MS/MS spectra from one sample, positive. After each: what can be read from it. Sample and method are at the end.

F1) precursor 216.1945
81.0695 [28](C6H9+) 83.0851 [47](C6H11+) 93.0693 [14](C7H9+) 95.0849 [20](C7H11+) 97.0642 [17](C6H9O+)
97.1005 [41](C7H13+) 100.0751 [8](C5H10NO+) 100.1114 [52] 107.0848 [30](C8H11+) 109.1004 [11](C8H13+)
111.0797 [18](C7H11O+) 114.0907 [9](C6H12NO+) 121.1004 [26](C9H13+ (C3H13NO2 lost)) 123.1162 [8](C9H15+ (C3H11NO2 lost)) 125.0953 [37]
135.1160 [8](C10H15+ (C2H11NO2 lost)) 142.1218 [56](C8H16NO+ (C4H10O lost)) 163.1470 [100](C12H19+ (2 H2O + NH3 lost)) 181.1575 [49](C12H21O+ (H2O + NH3 lost)) 184.1319 [28]
198.1839 [29](C12H24NO+ (H2O lost)) 216.1940 [11](precursor)
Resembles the [M+H]+ spectrum of 3-hydroxylauric acid (CCCCCCCCCC(O)CC(=O)O, m/z 217.1798); the precursor differs by +HN -O. Formula C12H25NO2, [M+H]+. Most simply O replaced by NH (such as acid to amide), position undetermined. The formula is firmer than the structure. Eluted at 390 s.

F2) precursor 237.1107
93.0693 [18](C7H9+) 107.0848 [19](C8H11+) 109.0642 [26](C7H9O+) 117.0691 [45](C9H9+) 119.0847 [23](C9H11+)
131.0846 [74](C10H11+) 133.1003 [23](C10H13+) 135.0794 [23](C9H11O+) 149.0952 [32](C10H13O+ (C3H4O3 lost)) 153.0536 [100](C8H9O3+ (C5H8O lost))
159.0794 [55](C11H11O+ (C2H6O3 lost)) 159.1159 [29](C12H15+ (CH2O4 lost)) 161.0951 [18](C11H13O+ (C2H4O3 lost)) 163.0743 [36](C10H11O2+ (C3H6O2 lost)) 177.0899 [77](C11H13O2+ (C2H4O2 lost))
177.1258 [26] 191.1054 [67](C12H15O2+ (CH2O2 lost)) 191.1413 [18] 205.0482 [26] 205.0846 [29](C12H13O3+ (CH4O lost))
219.1364 [40] 237.1110 [37](precursor)
The ion is C13H17O4+. (p = 1.00). Eluted at 391 s.

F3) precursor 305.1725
85.0280 [38](C4H5O2+) 121.1003 [29](C9H13+) 123.0432 [25](C7H7O2+) 149.0954 [28](C10H13O+) 151.0746 [27](C9H11O2+)
157.1003 [22](C12H13+) 161.0950 [22](C11H13O+) 165.0535 [91](C9H9O3+) 165.0899 [30](C10H13O2+) 187.1106 [23](C13H15O+)
189.1260 [21](C13H17O+) 193.0847 [21](C11H13O3+) 205.1210 [28](C13H17O2+) 207.1369 [43](C13H19O2+ (C5H6O2 lost)) 227.1419 [24](C16H19O+ (C2H6O3 lost))
231.0993 [18](C14H15O3+ (C4H10O lost)) 241.1578 [20](C17H21O+ (CH2O2 + H2O lost)) 245.1523 [30](C16H21O2+ (C2H4O2 lost)) 247.1313 [25](C15H19O3+ (C3H6O lost)) 259.1675 [21](C17H23O2+ (CH2O2 lost))
287.1624 [65](C18H23O3+ (H2O lost)) 305.1723 [100](precursor)
The ion is C18H25O4+. (p = 0.98). Eluted at 391 s.

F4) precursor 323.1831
97.0278 [5](C5H5O2+) 101.0590 [5](C5H9O2+) 121.0640 [6](C8H9O+) 123.0795 [5](C8H11O+) 151.0744 [23](C9H11O2+)
161.0952 [5](C11H13O+) 175.1106 [8](C12H15O+) 179.0688 [6](C10H11O3+) 189.1261 [9](C13H17O+) 203.1056 [5](C13H15O2+)
207.1367 [10](C13H19O2+) 213.1260 [5](C15H17O+) 217.1211 [9](C14H17O2+) 235.1313 [100](C14H19O3+ (C4H8O2 lost)) 249.1093 [5]
255.2128 [5] 263.1260 [5](C15H19O4+ (C3H8O lost)) 273.1464 [5](C17H21O3+ (CH6O2 lost)) 287.1619 [6](C18H23O3+ (2 H2O lost)) 305.1364 [6]
305.1725 [14](C18H25O4+ (H2O lost)) 323.1830 [75](precursor)
The ion is C18H27O5+. (p = 1.00). Eluted at 391 s.

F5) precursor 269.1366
117.0691 [29](C9H9+) 119.0847 [17](C9H11+) 121.1003 [13](C9H13+) 131.0847 [40](C10H11+) 133.1003 [15](C10H13+)
135.0796 [16](C9H11O+) 149.0952 [26](C10H13O+) 151.0746 [14](C9H11O2+) 159.0795 [46](C11H11O+) 161.0950 [13](C11H13O+)
163.0744 [25](C10H11O2+) 173.0946 [13](C12H13O+ (C2H8O4 lost)) 173.1311 [12](C13H17+ (CH4O5 lost)) 177.0899 [77](C11H13O2+ (C3H8O3 lost)) 191.1054 [100](C12H15O2+ (C2H6O3 lost))
195.1003 [14](C11H15O3+ (C3H6O2 lost)) 205.0847 [36](C12H13O3+ (C2H8O2 lost)) 209.0797 [13](C11H13O4+ (C3H8O lost)) 209.1160 [39](C12H17O3+ (C2H4O2 lost)) 219.1007 [27](C13H15O3+ (CH6O2 lost))
237.1106 [56](C13H17O4+ (CH4O lost)) 251.1244 [13]
Ion C14H21O5+, likely [M+H]+ of C14H20O5; structure open. (p = 0.96). Eluted at 393 s.

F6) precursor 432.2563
83.0487 [3] 87.0436 [4] 89.0592 [27](C4H9O2+) 121.0640 [9](C8H9O+) 127.0745 [14](C7H11O2+)
133.0850 [10](C6H13O3+) 135.0795 [10](C9H11O+) 147.0790 [3] 161.0952 [18](C11H13O+) 177.1111 [3]
205.1211 [8](C13H17O2+) 223.1313 [9](C13H19O3+) 265.1417 [4] 267.1577 [6](C15H23O4+) 309.1678 [4]
311.1833 [100](C17H27O5+) 397.2204 [8](C21H33O7+ (H2O + NH3 lost)) 415.2307 [7](C21H35O8+ (NH3 lost))
Ion C21H38NO8+, likely [M+NH4]+ of C21H34O8; structure open. (p = 0.97). Eluted at 394 s.

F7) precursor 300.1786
93.0692 [5](C7H9+) 107.0846 [10](C8H11+) 111.0796 [5](C7H11O+) 113.0590 [11](C6H9O2+) 119.0848 [6](C9H11+)
123.0795 [8](C8H11O+) 125.0949 [6](C8H13O+) 143.0846 [5](C11H11+) 145.0999 [7](C11H13+) 146.1031 [7]
157.1003 [5](C12H13+) 158.1036 [8] 181.0847 [21](C10H13O3+) 181.1209 [9](C11H17O2+) 186.1342 [6]
205.1207 [10](C13H17O2+ (C2H9NO3 lost)) 207.1005 [8](C12H15O3+ (C3H11NO2 lost)) 223.1314 [39](C13H19O3+ (C2H7NO2 lost)) 225.1105 [17](C12H17O4+ (C3H9NO lost)) 247.1316 [9](C15H19O3+ (2 H2O + NH3 lost))
265.1418 [46](C15H21O4+ (H2O + NH3 lost)) 283.1520 [100](C15H23O5+ (NH3 lost))
Ion C15H26NO5+, likely [M+NH4]+ of C15H22O5; structure open. (p = 0.96). Eluted at 394 s.

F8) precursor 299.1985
79.0538 [16](C6H7+) 81.0696 [17](C6H9+) 91.0537 [22](C7H7+) 93.0693 [37](C7H9+) 95.0848 [18](C7H11+)
105.0692 [16](C8H9+) 107.0848 [19](C8H11+) 117.0691 [25](C9H9+) 119.0847 [31](C9H11+) 121.1004 [17](C9H13+)
129.0689 [28](C10H9+) 131.0845 [22](C10H11+) 143.0846 [41](C11H11+) 145.1001 [43](C11H13+) 157.1002 [61](C12H13+)
159.1157 [30](C12H15+) 171.1157 [23](C13H15+) 185.1312 [29](C14H17+) 197.1313 [21](C15H17+) 201.1260 [17](C14H17O+ (C6H10O lost))
281.1881 [22](C20H25O+ (H2O lost)) 299.1984 [100](precursor)
The ion is C20H27O2+. (p = 1.00). Eluted at 396 s.

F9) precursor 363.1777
81.0696 [6](C6H9+) 93.0695 [6](C7H9+) 105.0693 [7](C8H9+) 109.0642 [7](C7H9O+) 119.0851 [7](C9H11+)
133.1005 [6](C10H13+) 145.1003 [7](C11H13+) 157.1001 [8](C12H13+) 173.0952 [7](C12H13O+) 201.0899 [7](C13H13O2+)
215.1059 [6](C14H15O2+) 257.1161 [6](C16H17O3+) 267.1360 [7](C18H19O2+ (C2H8O4 lost)) 271.1677 [8](C18H23O2+ (C2H4O4 lost)) 285.1475 [8](C18H21O3+ (C2H6O3 lost))
299.1629 [12](C19H23O3+ (CH2O2 + H2O lost)) 303.1573 [8](C18H23O4+ (C2H4O2 lost)) 317.1724 [7](C19H25O4+ (CH2O2 lost)) 327.1571 [9](C20H23O4+ (2 H2O lost)) 345.1303 [6]
345.1677 [21](C20H25O5+ (H2O lost)) 363.1761 [100](precursor)
Ion C20H27O6+, likely [M+H]+ of C20H26O6; structure open. (p = 0.83). Eluted at 398 s.

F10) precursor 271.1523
99.0435 [17](C5H7O2+) 105.0691 [18](C8H9+) 107.0849 [17](C8H11+) 123.0434 [29](C7H7O2+) 125.0590 [17](C7H9O2+)
133.1003 [26](C10H13+) 137.0589 [39](C8H9O2+) 151.0744 [18](C9H11O2+) 157.1005 [14](C12H13+) 161.0951 [23](C11H13O+)
165.0900 [41](C10H13O2+) 175.1106 [37](C12H15O+ (C2H8O4 lost)) 179.0693 [28] 179.1058 [45](C11H15O2+ (C3H8O3 lost)) 193.0850 [14](C11H13O3+ (C3H10O2 lost))
193.1211 [59](C12H17O2+ (C2H6O3 lost)) 203.1055 [40](C13H15O2+ (CH8O3 lost)) 207.0640 [35] 211.1314 [14](C12H19O3+ (C2H4O2 lost)) 221.1160 [100](C13H17O3+ (CH6O2 lost))
239.1283 [15] 253.1418 [96](C14H21O4+ (H2O lost))
The ion is C14H23O5+. (p = 1.00). Eluted at 398 s.

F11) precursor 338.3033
84.0804 [15](C5H10N+) 85.0644 [14](C5H9O+) 99.0800 [6](C6H11O+) 100.0750 [11](C5H10NO+) 109.1003 [4](C8H13+)
114.0906 [16](C6H12NO+) 115.0747 [6](C6H11O2+) 118.0853 [3](C5H12NO2+) 136.1111 [4](C9H14N+) 138.1269 [45](C9H16N+)
166.1579 [8](C11H20N+) 168.1373 [36](C10H18NO+) 170.1530 [14](C10H20NO+) 186.1476 [4](C10H20NO2+) 214.1789 [8](C12H24NO2+)
238.2153 [23](C15H28NO+) 254.2098 [11](C15H28NO2+ (C6H12 lost)) 268.2256 [46](C16H30NO2+ (C5H10 lost)) 270.2411 [25](C16H32NO2+ (C5H8 lost)) 303.1569 [6]
321.1677 [6] 338.3032 [100](precursor)
The ion is C21H40NO2+. (p = 0.98). Eluted at 399 s.

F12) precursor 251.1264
83.0852 [13](C6H11+) 107.0849 [15](C8H11+) 109.1005 [9](C8H13+) 121.1004 [9](C9H13+) 125.0226 [33](C6H5O3+)
131.0847 [9](C10H11+) 135.0796 [8](C9H11O+) 145.1003 [12](C11H13+) 149.0953 [10](C10H13O+) 159.1159 [14](C12H15+ (C2H4O4 lost))
163.1104 [9](C11H15O+ (C3H4O3 lost)) 167.0694 [10](C9H11O3+ (C5H8O lost)) 173.0949 [12](C12H13O+ (C2H6O3 lost)) 177.1264 [13](C12H17O+ (C2H2O3 lost)) 187.1106 [10](C13H15O+ (CH2O2 + H2O lost))
191.1050 [16](C12H15O2+ (C2H4O2 lost)) 193.0847 [37](C11H13O3+ (C3H6O lost)) 205.1214 [19](C13H17O2+ (CH2O2 lost)) 209.1160 [49](C12H17O3+ (C2H2O lost)) 233.1158 [10](C14H17O3+ (H2O lost))
233.1521 [10] 251.1253 [100](precursor)
The ion is C14H19O4+. (p = 1.00). Eluted at 403 s.

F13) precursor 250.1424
94.0645 [2](C6H8N+) 97.0642 [15](C6H9O+) 134.0955 [6](C9H12N+) 148.1109 [2](C10H14N+) 162.0901 [7](C10H12NO+ (C4H8O2 lost))
162.1266 [6](C11H16N+ (C3H4O3 lost)) 172.1087 [3] 176.1043 [2] 182.0485 [2] 190.1214 [33](C12H16NO+ (C2H4O2 lost))
191.1292 [5](C12H17NO+•) 218.1235 [1] 232.1343 [2] 250.1423 [100](precursor)
The ion is C14H20NO3+. (p = 1.00). Eluted at 404 s.

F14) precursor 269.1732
97.0642 [39](C6H9O+) 101.0591 [11](C5H9O2+) 107.0849 [51](C8H11+) 121.1004 [14](C9H13+) 125.0589 [26](C7H9O2+)
125.0953 [32](C8H13O+) 135.0795 [16](C9H11O+) 149.0952 [25](C10H13O+) 151.1110 [11](C10H15O+) 163.0744 [11]
167.1057 [97](C10H15O2+) 175.1107 [10](C12H15O+ (C3H10O3 lost)) 177.0900 [10] 191.1418 [12](C13H19O+ (C2H6O3 lost)) 193.1212 [40](C12H17O2+ (C3H8O2 lost))
209.1523 [23](C13H21O2+ (C2H4O2 lost)) 211.1316 [12](C12H19O3+ (C3H6O lost)) 233.1521 [13](C15H21O2+ (2 H2O lost)) 237.1108 [11] 239.1628 [11](C14H23O3+ (CH2O lost))
251.1628 [100](C15H23O3+ (H2O lost)) 269.1734 [33](precursor)
The ion is C15H25O4+. (p = 1.00). Eluted at 405 s.

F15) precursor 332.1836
85.0644 [100](C5H9O+) 202.1233 [3] 230.1165 [4](C14H16NO2+) 248.1273 [19](C14H18NO3+ (C5H8O lost)) 314.1738 [14](C19H24NO3+ (H2O lost))
332.1841 [52](precursor)
The ion is C19H26NO4+. (p = 0.97). Eluted at 405 s.

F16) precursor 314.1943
97.0642 [24](C6H9O+) 107.0485 [3] 121.0639 [5](C8H9O+) 141.0901 [27](C8H13O2+) 147.0433 [6](C9H7O2+)
149.0953 [7](C10H13O+) 165.0902 [5](C10H13O2+) 167.1054 [8](C10H15O2+) 175.1107 [20] 191.1053 [9]
193.1210 [6](C12H17O2+) 217.1210 [6](C14H17O2+ (C2H11NO3 lost)) 227.0900 [3] 235.1309 [4] 237.1103 [3]
237.1471 [23](C14H21O3+ (C2H7NO2 lost)) 251.1628 [18](C15H23O3+ (CH5NO2 lost)) 269.1730 [36](C15H25O4+ (CH3NO lost)) 279.1574 [100](C16H23O4+ (H2O + NH3 lost))
Ion C16H28NO5+, likely [M+NH4]+ of C16H24O5; structure open. (p = 0.99). Eluted at 406 s.

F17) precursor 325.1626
115.0748 [29](C6H11O2+) 121.0640 [18](C8H9O+) 135.0797 [36](C9H11O+) 143.0695 [31](C7H11O3+) 145.0641 [23](C10H9O+)
151.0745 [24](C9H11O2+) 159.0795 [69](C11H11O+) 161.0949 [21](C11H13O+) 185.0947 [25] 187.0742 [81]
187.1103 [22](C13H15O+) 197.0797 [37](C10H13O4+) 205.1214 [25](C13H17O2+) 219.1005 [18](C13H15O3+) 223.1313 [59](C13H19O3+)
233.1164 [29](C14H17O3+ (C3H8O3 lost)) 247.1316 [48](C15H19O3+ (C2H6O3 lost)) 261.1462 [20](C16H21O3+ (CH2O2 + H2O lost)) 275.1263 [100](C16H19O4+ (CH6O2 lost)) 293.1364 [73](C16H21O5+ (CH4O lost))
307.1523 [41](C17H23O5+ (H2O lost)) 325.1611 [37](precursor)
The ion is C17H25O6+. (p = 1.00). Eluted at 407 s.

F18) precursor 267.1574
105.0693 [21](C8H9+) 119.0849 [29](C9H11+) 125.0587 [24](C7H9O2+) 133.1004 [25](C10H13+) 135.0793 [22](C9H11O+)
140.0823 [23] 147.0795 [26](C10H11O+) 151.0746 [39](C9H11O2+) 161.0950 [26](C11H13O+) 171.1161 [24](C13H15+ (C2H8O4 lost))
175.0741 [25] 175.1107 [25](C12H15O+ (C3H8O3 lost)) 189.1262 [34](C13H17O+ (C2H6O3 lost)) 193.0845 [44](C11H13O3+ (C4H10O lost)) 207.0998 [26](C12H15O3+ (C3H8O lost))
207.1361 [23](C13H19O2+ (C2H4O2 lost)) 217.1210 [33](C14H17O2+ (CH6O2 lost)) 221.1521 [23](C14H21O2+ (CH2O2 lost)) 231.1365 [24](C15H19O2+ (2 H2O lost)) 235.1315 [29](C14H19O3+ (CH4O lost))
249.1470 [65](C15H21O3+ (H2O lost)) 267.1570 [100](precursor)
The ion is C15H23O4+. (p = 1.00). Eluted at 407 s.

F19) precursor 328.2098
85.0644 [49](C5H9O+) 89.0592 [37] 121.0640 [82](C8H9O+) 129.0901 [70](C7H13O2+) 133.0852 [14]
135.1156 [12](C10H15+) 147.0795 [17](C10H11O+) 163.1108 [30](C11H15O+) 165.0900 [14](C10H13O2+) 186.1478 [9](C10H20NO2+)
187.1105 [12] 205.1211 [92] 223.1319 [24](C13H19O3+) 241.0003 [11] 249.1470 [100](C15H21O3+ (C2H9NO2 lost))
259.0113 [10] 261.1103 [9] 267.1576 [67](C15H23O4+ (C2H7NO lost)) 293.1369 [14] 293.1731 [71](C17H25O4+ (H2O + NH3 lost))
311.1476 [10] 311.1830 [75](C17H27O5+ (NH3 lost))
The ion is C17H30NO5+. (p = 0.92). Eluted at 408 s.

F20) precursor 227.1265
79.0538 [4](C6H7+) 81.0695 [5](C6H9+) 93.0693 [11](C7H9+) 95.0850 [6](C7H11+) 105.0693 [7](C8H9+)
107.0848 [12](C8H11+) 109.1004 [4](C8H13+) 111.0434 [33](C6H7O2+) 121.1004 [26](C9H13+) 123.0797 [5](C8H11O+)
123.1161 [5](C9H15+) 131.0847 [24](C10H11+ (C2H8O4 lost)) 133.1003 [14](C10H13+ (C2H6O4 lost)) 135.0794 [8](C9H11O+ (C3H8O3 lost)) 139.1109 [6](C9H15O+ (C3H4O3 lost))
149.0953 [100](C10H13O+ (C2H6O3 lost)) 151.1108 [71](C10H15O+ (C2H4O3 lost)) 167.1057 [50](C10H15O2+ (C2H4O2 lost)) 177.0900 [59](C11H13O2+ (CH6O2 lost)) 195.1004 [90](C11H15O3+ (CH4O lost))
213.1108 [69](C11H17O4+ (CH2 lost)) 227.1265 [7](precursor)
Ion C12H19O4+, likely [M+H]+ of C12H18O4; structure open. (p = 0.99). Eluted at 409 s.

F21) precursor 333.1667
81.0696 [5](C6H9+) 85.0644 [5](C5H9O+) 95.0487 [4](C6H7O+) 107.0848 [5](C8H11+) 131.0847 [4](C10H11+)
133.1005 [4](C10H13+) 135.0799 [4](C9H11O+) 145.1002 [5](C11H13+) 157.1007 [6](C12H13+) 159.1160 [4](C12H15+)
171.1159 [5](C13H15+) 173.0950 [5](C12H13O+) 185.1315 [4](C14H17+) 199.1106 [4](C14H15O+) 227.1421 [5](C16H19O+)
255.1364 [4](C17H19O2+ (C2H6O3 lost)) 269.1520 [6](C18H21O2+ (CH2O2 + H2O lost)) 287.1628 [6](C18H23O3+ (CH2O2 lost)) 297.1471 [6](C19H21O3+ (2 H2O lost)) 315.1571 [8](C19H23O4+ (H2O lost))
315.1938 [6] 333.1658 [100](precursor)
The ion is C19H25O5+. (p = 1.00). Eluted at 409 s.

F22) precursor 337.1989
97.0279 [34](C5H5O2+) 105.0694 [7](C8H9+) 121.0640 [7](C8H9O+) 121.1002 [8](C9H13+) 129.0539 [7](C6H9O3+)
133.1003 [7](C10H13+) 151.0745 [37](C9H11O2+) 161.0953 [9](C11H13O+) 175.1108 [9](C12H15O+) 189.1264 [15](C13H17O+)
207.1367 [17](C13H19O2+) 217.1207 [8](C14H17O2+) 231.1362 [8](C15H19O2+) 235.1315 [94](C14H19O3+) 245.1518 [8](C16H21O2+ (C3H8O3 lost))
259.1321 [7](C16H19O3+ (C3H10O2 lost)) 273.1466 [8](C17H21O3+ (C2H8O2 lost)) 301.1407 [8] 305.1734 [14](C18H25O4+ (CH4O lost)) 319.1517 [13]
319.1884 [8](C19H27O4+ (H2O lost)) 337.1988 [100](precursor)
The ion is C19H29O5+. (p = 1.00). Eluted at 411 s.

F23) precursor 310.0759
78.9668 [11](CH3S2+) 87.0436 [42](C4H7O2+) 88.0211 [4] 102.0545 [3] 115.0383 [100](C5H7O3+)
136.0241 [32] 143.1057 [5](C8H15O2+) 148.0417 [26](C5H10NO2S+) 160.0417 [16](C6H10NO2S+) 165.0030 [15](C5H9O2S2+)
196.0448 [23](C6H14NO2S2+) 250.0551 [6](C9H16NO3S2+ (C2H4O2 lost)) 262.0729 [28](C10H16NO5S+ (CH4S lost)) 278.0499 [22](C10H16NO4S2+ (CH4O lost)) 293.1370 [4]
Ion C11H20NO5S2+, likely [M+H]+ of C11H19NO5S2; structure open. Class: Carboxylic acids and derivatives. (p = 0.97). Eluted at 412 s.

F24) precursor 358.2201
89.0592 [7](C4H9O2+) 97.0642 [11](C6H9O+) 107.0485 [4] 115.0746 [3] 121.0640 [10](C8H9O+)
133.0638 [5](C9H9O+) 133.0852 [5](C6H13O3+) 141.0901 [75](C8H13O2+) 147.0431 [8](C9H7O2+) 149.0953 [13](C10H13O+)
165.0898 [4] 175.1107 [23](C12H15O+) 217.1207 [6] 235.1317 [4] 237.1471 [100](C14H21O3+)
261.1480 [3] 279.1572 [7](C16H23O4+ (C2H9NO2 lost)) 281.1727 [14](C16H25O4+ (C2H7NO2 lost)) 323.1833 [32](C18H27O5+ (H2O + NH3 lost))
The ion is C18H32NO6+. (p = 0.98). Eluted at 414 s.

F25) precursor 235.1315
91.0537 [7](C7H7+) 95.0848 [8](C7H11+) 105.0692 [8](C8H9+) 119.0848 [13](C9H11+) 121.1006 [7](C9H13+)
123.0796 [9](C8H11O+) 133.1004 [13](C10H13+) 147.0796 [7](C10H11O+ (C4H8O2 lost)) 147.1160 [13](C11H15+ (C3H4O3 lost)) 151.0744 [49](C9H11O2+ (C5H8O lost))
157.1003 [9](C12H13+ (C2H6O3 lost)) 161.0590 [9](C10H9O2+ (C4H10O lost)) 161.0951 [10](C11H13O+ (C3H6O2 lost)) 161.1317 [7](C12H17+ (C2H2O3 lost)) 171.1154 [8](C13H15+ (CH2O2 + H2O lost))
175.0742 [13](C11H11O2+ (C3H8O lost)) 175.1106 [24](C12H15O+ (C2H4O2 lost)) 177.0899 [31](C11H13O2+ (C3H6O lost)) 189.1263 [15](C13H17O+ (CH2O2 lost)) 203.1052 [8](C13H15O2+ (CH4O lost))
217.1209 [17](C14H17O2+ (H2O lost)) 235.1313 [100](precursor)
The ion is C14H19O3+. (p = 1.00). Eluted at 415 s.

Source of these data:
Source given for the study: environmental samples
Mass spectrometer: Q Exactive
Setting: BEAST 2018 mesocosm experiment
Extract: PPL solid-phase extraction
Material: seawater dissolved organic matter
Bloom: 3
Title: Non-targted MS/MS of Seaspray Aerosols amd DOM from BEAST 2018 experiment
Keywords: DOM, Seaspray, Aerosol
